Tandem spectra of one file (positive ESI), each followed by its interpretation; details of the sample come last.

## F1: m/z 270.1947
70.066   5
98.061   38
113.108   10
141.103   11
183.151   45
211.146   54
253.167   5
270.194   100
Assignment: Likely formula C12H23N5O2 ([M+H]+, ion C12H24N5O2+). (p = 0.97). Eluted at 1.1 min.
Structure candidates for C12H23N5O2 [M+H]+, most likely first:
  cyclo(L-Leu-Arg), CC(C)CC1NC(=O)C(CCCNC(=N)N)NC1=O 0.44
  CCC(C)C1NC(=O)C(CCCNC(=N)N)NC1=O (in silico) 0.07
  other 0.49
Assigned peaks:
  270.194 C12H24N5O2+ (precursor)
  253.167 C12H21N4O2+ (NH3 lost)
  211.146 C11H19N2O2+ (CH5N3 lost)
  183.151 C10H19N2O+ (C2H5N3O lost)
  141.103 C7H13N2O+
  113.108 C6H13N2+
  98.061 C5H8NO+
  70.066 C4H8N+

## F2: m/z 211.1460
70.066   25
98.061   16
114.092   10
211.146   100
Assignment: [M+H]+ of C11H18N2O2: Cyclo(proline-leucine), CC(C)CC1NC(=O)C2CCCN2C1=O, or an isomer much like it. (p = 0.93). Eluted at 4.0 min.
Structure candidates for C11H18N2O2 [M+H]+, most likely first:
  Cyclo(proline-leucine), CC(C)CC1NC(=O)C2CCCN2C1=O 0.93
  other 0.07
Assigned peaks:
  211.146 C11H19N2O2+ (precursor)
  114.092 C6H12NO+ (C5H7NO lost)
  98.061 C5H8NO+
  70.066 C4H8N+

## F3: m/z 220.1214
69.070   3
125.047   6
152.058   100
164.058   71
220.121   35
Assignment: Likely formula C10H13N5O ([M+H]+, ion C10H14N5O+). (p = 0.99). Eluted at 4.8 min.
Structure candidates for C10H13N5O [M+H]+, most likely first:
  8-oxo-isopentenyladenine, CC(C)=CCNc1ncnc2[nH]c(=O)[nH]c12 0.42
  6-(3-methylbut-2-enylimino)-3,5-dihydropurin-2-one, CC(C)=CCN=C1NC(=O)NC2=NC=NC21 0.18
  other 0.40
Assigned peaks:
  220.121 C10H14N5O+ (precursor)
  164.058 C6H6N5O+ (C4H8 lost)
  152.058 C5H6N5O+ (C5H8 lost)
  125.047 C4H5N4O+ (C6H9N lost)

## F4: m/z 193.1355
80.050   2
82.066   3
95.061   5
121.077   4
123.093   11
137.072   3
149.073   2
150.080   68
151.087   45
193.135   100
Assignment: Likely formula C11H16N2O ([M+H]+, ion C11H17N2O+). (p = 0.97). Eluted at 4.9 min.
Structure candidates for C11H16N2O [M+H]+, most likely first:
  Le-pyrrolopyrazine B, CC(C)Cc1ncc2n(c1=O)CCC2 0.50
  other 0.50
Assigned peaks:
  193.135 C11H17N2O+ (precursor)
  151.087 C8H11N2O+ (C3H6 lost)
  123.093 C7H11N2+ (C4H6O lost)
  121.077 C7H9N2+ (C4H8O lost)
  95.061 C5H7N2+ (C6H10O lost)

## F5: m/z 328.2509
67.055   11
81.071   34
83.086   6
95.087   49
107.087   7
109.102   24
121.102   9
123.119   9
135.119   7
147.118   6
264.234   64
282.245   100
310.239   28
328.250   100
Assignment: Ion formula C18H34NO4+; adduct and structure open. (p = 1.00). Eluted at 8.1 min.
Structure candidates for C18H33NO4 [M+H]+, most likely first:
  NC(CCCCCCC=CCCCCCCCC(=O)O)C(=O)O (in silico) 0.14
  other 0.86
Assigned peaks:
  328.250 C18H34NO4+ (precursor)
  310.239 C18H32NO3+ (H2O lost)
  282.245 C17H32NO2+ (CH2O2 lost)
  264.234 C17H30NO+ (CH2O2 + H2O lost)
  147.118 C11H15+
  123.119 C9H15+
  121.102 C9H13+
  109.102 C8H13+
  107.087 C8H11+
  95.087 C7H11+
  83.086 C6H11+
  81.071 C6H9+
  67.055 C5H7+

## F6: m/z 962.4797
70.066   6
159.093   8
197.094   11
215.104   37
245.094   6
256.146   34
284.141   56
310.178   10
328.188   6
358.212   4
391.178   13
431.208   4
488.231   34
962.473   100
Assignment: Ion formula C51H64N9O10+; adduct and structure open. (p = 0.93). Eluted at 9.0 min.
Assigned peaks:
  962.473 C51H64N9O10+ (precursor)
  159.093 C10H11N2+
  70.066 C4H8N+

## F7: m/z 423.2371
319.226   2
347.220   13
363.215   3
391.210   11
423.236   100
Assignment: Likely formula C21H36O7 ([M+Na]+, ion C21H36NaO7+). (p = 0.92). Eluted at 10.3 min.
Assigned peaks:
  423.236 C21H36NaO7+ (precursor)
  391.210 C20H32NaO6+ (CH4O lost)
  363.215 C19H32NaO5+ (C2H4O2 lost)

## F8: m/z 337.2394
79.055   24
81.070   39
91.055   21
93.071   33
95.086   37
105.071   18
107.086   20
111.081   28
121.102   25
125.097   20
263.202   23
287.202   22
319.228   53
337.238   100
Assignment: Ion formula C20H33O4+; adduct and structure open. (p = 1.00). Eluted at 10.3 min.
Assigned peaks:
  337.238 C20H33O4+ (precursor)
  319.228 C20H31O3+ (H2O lost)
  287.202 C19H27O2+ (CH6O2 lost)
  263.202 C17H27O2+ (C3H6O2 lost)
  125.097 C8H13O+
  121.102 C9H13+
  111.081 C7H11O+
  107.086 C8H11+
  105.071 C8H9+
  95.086 C7H11+
  93.071 C7H9+
  91.055 C7H7+
  81.070 C6H9+
  79.055 C6H7+

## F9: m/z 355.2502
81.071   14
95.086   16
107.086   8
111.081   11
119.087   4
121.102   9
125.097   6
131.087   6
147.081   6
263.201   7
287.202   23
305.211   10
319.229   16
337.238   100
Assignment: Likely formula C20H34O5 ([M+H]+, ion C20H35O5+). (p = 0.95). Eluted at 10.3 min.
Assigned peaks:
  337.238 C20H33O4+ (H2O lost)
  319.229 C20H31O3+ (2 H2O lost)
  305.211 C19H29O3+ (CH6O2 lost)
  287.202 C19H27O2+ (CH8O3 lost)
  263.201 C17H27O2+ (C3H8O3 lost)
  147.081 C10H11O+
  131.087 C10H11+
  125.097 C8H13O+
  121.102 C9H13+
  119.087 C9H11+
  111.081 C7H11O+
  107.086 C8H11+
  95.086 C7H11+
  81.071 C6H9+

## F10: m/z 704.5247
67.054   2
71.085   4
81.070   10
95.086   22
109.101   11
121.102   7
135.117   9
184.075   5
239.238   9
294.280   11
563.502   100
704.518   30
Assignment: Ion formula C38H75NO8P+; adduct and structure open. (p = 1.00). Eluted at 15.6 min.
Assigned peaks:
  704.518 C38H75NO8P+ (precursor)
  563.502 C36H67O4+
  294.280 C19H36NO+
  239.238 C16H31O+
  184.075 C12H10NO+
  135.117 C10H15+
  121.102 C9H13+
  109.101 C8H13+
  95.086 C7H11+
  81.070 C6H9+

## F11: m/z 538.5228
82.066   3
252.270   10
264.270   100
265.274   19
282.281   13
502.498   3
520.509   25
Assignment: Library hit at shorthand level: Cer 18:1;O2/16:0 | C34H67NO3 | [M+H]+. Double-bond positions are not determined. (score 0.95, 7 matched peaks). Eluted at 21.3 min.
Assigned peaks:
  520.509 C34H66NO2+ (H2O lost)
  502.498 C34H64NO+ (2 H2O lost)
  282.281 C18H36NO+
  264.270 C18H34N+
  252.270 C17H34N+
  82.066 C5H8N+

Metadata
Source: Burkholderia cenocepacia
Mass spectrometer: impact II
Study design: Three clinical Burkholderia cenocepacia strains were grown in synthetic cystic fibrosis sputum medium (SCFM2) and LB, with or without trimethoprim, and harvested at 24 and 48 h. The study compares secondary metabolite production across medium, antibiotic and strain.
Strain: C5424
Extract: C18 solid-phase extraction
Medium: SCFM2
Treatment: vehicle (DMSO)
Time: 24 h
Data set: Burkholderia trimethoprim SCFM2vsLB
